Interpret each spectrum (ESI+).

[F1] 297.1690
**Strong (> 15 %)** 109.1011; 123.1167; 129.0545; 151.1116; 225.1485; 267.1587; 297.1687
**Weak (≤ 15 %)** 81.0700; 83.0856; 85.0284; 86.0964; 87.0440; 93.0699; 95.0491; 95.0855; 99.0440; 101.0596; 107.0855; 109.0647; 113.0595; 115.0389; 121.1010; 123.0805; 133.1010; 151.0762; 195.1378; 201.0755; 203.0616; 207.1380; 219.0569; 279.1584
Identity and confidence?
Ion formula probably C16H25O5+. RT 189 s.
Assigned peaks: 297.1687 = C16H25O5+ precursor | 267.1587 = C15H23O4+ loss of CH2O | 225.1485 = C13H21O3+ loss of C3H4O2 | 207.1380 = C13H19O2+ loss of C3H6O3 | 195.1378 = C12H19O2+ | 151.1116 = C10H15O+ | 133.1010 = C10H13+ | 129.0545 = C6H9O3+ | 123.1167 = C9H15+ | 123.0805 = C8H11O+ | 113.0595 = C6H9O2+ | 109.1011 = C8H13+ | 109.0647 = C7H9O+ | 107.0855 = C8H11+ | 101.0596 = C5H9O2+ | 95.0855 = C7H11+ | 95.0491 = C6H7O+ | 87.0440 = C4H7O2+ | 83.0856 = C6H11+ | 81.0700 = C6H9+

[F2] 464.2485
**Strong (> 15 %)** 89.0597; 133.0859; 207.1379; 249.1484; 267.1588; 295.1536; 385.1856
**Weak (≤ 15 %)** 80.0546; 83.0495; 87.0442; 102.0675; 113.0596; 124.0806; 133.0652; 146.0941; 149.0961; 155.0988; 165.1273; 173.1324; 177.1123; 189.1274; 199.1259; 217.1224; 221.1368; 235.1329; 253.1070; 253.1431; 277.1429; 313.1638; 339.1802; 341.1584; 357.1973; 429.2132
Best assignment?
Likely formula C21H34O10 ([M+NH4]+, ion C21H38NO10+). RT 180 s.
Assigned peaks: 385.1856 = C19H29O8+ loss of C2H9NO2 | 339.1802 = C18H27O6+ | 313.1638 = C16H25O6+ | 267.1588 = C15H23O4+ | 253.1431 = C14H21O4+ | 249.1484 = C15H21O3+ | 235.1329 = C14H19O3+ | 217.1224 = C14H17O2+ | 207.1379 = C13H19O2+ | 177.1123 = C8H17O4+ | 133.0859 = C6H13O3+ | 113.0596 = C6H9O2+ | 89.0597 = C4H9O2+ | 87.0442 = C4H7O2+

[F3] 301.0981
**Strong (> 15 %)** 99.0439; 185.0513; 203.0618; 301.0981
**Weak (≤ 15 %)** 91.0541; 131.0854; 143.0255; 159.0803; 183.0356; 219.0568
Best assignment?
Level 4: C16H14FN2O3+. RT 194 s.
Assigned peaks: 301.0981 = C16H14FN2O3+ precursor | 219.0568 = C11H8FN2O2+ loss of C5H6O | 203.0618 = C11H8FN2O+ loss of C5H6O2 | 185.0513 = C11H6FN2+ | 159.0803 = C11H11O+ | 143.0255 = C5H4FN2O2+ | 131.0854 = C10H11+ | 99.0439 = C5H7O2+

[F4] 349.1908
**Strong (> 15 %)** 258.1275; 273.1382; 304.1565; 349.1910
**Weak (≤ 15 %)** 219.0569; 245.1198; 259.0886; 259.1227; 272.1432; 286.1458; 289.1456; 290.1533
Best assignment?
Likely formula C22H24N2O2 ([M+H]+, ion C22H25N2O2+). RT 188 s.
Assigned peaks: 349.1910 = C22H25N2O2+ precursor | 304.1565 = C20H20N2O+• | 290.1533 = C20H20NO+ loss of C2H5NO | 289.1456 = C20H19NO+• | 273.1382 = C19H17N2+ loss of C3H8O2 | 259.1227 = C18H15N2+ loss of C4H10O2 | 258.1275 = C19H16N+ loss of C3H9NO2

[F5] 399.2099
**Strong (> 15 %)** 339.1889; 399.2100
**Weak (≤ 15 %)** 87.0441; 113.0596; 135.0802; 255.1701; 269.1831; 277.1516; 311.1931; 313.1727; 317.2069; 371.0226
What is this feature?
Likely formula C17H32N2O7 ([M+Na]+, ion C17H32N2NaO7+). RT 194 s.
Assigned peaks: 399.2100 = C17H32N2NaO7+ precursor | 339.1889 = C15H28N2NaO5+ loss of C2H4O2 | 313.1727 = C13H26N2NaO5+ loss of C4H6O2 | 311.1931 = C14H28N2NaO4+ loss of C3H4O3 | 277.1516 = C13H22N2NaO3+ | 269.1831 = C12H26N2NaO3+

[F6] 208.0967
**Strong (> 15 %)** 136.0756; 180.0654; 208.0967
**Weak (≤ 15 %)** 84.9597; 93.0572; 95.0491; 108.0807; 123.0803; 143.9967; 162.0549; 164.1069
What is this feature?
Likely formula C11H13NO3 ([M+H]+, ion C11H14NO3+). RT 192 s.
Chance of each structure for C11H13NO3 [M+H]+: ethyl 4-[formyl(methyl)amino]benzoate, CCOC(=O)c1ccc(N(C)C=O)cc1 (0.29) | ethyl N-(4-formylphenyl)-N-methylcarbamate, CCOC(=O)N(C)c1ccc(C=O)cc1 (0.04) | something else (0.67)
Assigned peaks: 208.0967 = C11H14NO3+ precursor | 180.0654 = C9H10NO3+ loss of C2H4 | 164.1069 = C10H14NO+ loss of CO2 | 162.0549 = C9H8NO2+ loss of C2H6O | 136.0756 = C8H10NO+ loss of C3H4O2 | 108.0807 = C7H10N+ | 95.0491 = C6H7O+

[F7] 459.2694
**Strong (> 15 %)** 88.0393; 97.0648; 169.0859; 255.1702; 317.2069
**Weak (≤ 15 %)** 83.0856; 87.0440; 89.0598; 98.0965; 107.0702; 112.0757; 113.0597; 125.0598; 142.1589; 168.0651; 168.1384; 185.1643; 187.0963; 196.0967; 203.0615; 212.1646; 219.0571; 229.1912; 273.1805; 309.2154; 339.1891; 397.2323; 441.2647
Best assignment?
Likely formula C22H38N2O8 ([M+H]+, ion C22H39N2O8+). RT 191 s.
Assigned peaks: 397.2323 = C20H33N2O6+ loss of C2H6O2 | 317.2069 = C15H29N2O5+ | 273.1805 = C13H25N2O4+ | 255.1702 = C13H23N2O3+ | 229.1912 = C12H25N2O2+ | 212.1646 = C12H22NO2+ | 196.0967 = C10H14NO3+ | 187.0963 = C9H15O4+ | 169.0859 = C9H13O3+ | 168.1384 = C10H18NO+ | 113.0597 = C6H9O2+ | 107.0702 = C4H11O3+ | 97.0648 = C6H9O+ | 89.0598 = C4H9O2+ | 88.0393 = C3H6NO2+ | 87.0440 = C4H7O2+

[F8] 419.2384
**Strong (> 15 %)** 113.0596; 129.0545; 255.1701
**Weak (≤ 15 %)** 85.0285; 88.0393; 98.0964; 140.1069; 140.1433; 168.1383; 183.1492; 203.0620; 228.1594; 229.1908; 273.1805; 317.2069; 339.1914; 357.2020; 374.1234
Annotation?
Likely formula C19H34N2O8 ([M+H]+, ion C19H35N2O8+). RT 184 s.
Assigned peaks: 357.2020 = C17H29N2O6+ loss of C2H6O2 | 339.1914 = C17H27N2O5+ loss of C2H8O3 | 317.2069 = C15H29N2O5+ | 273.1805 = C13H25N2O4+ | 255.1701 = C13H23N2O3+ | 183.1492 = C10H19N2O+ | 168.1383 = C10H18NO+ | 140.1433 = C9H18N+ | 129.0545 = C6H9O3+ | 113.0596 = C6H9O2+ | 88.0393 = C3H6NO2+ | 85.0285 = C4H5O2+

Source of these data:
Organism: Homo sapiens
Instrument: Q Exactive
Sample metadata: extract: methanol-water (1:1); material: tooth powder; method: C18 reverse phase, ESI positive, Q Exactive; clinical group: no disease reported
Project: phase2 1000 teeth
Keywords: Teeth, Stains
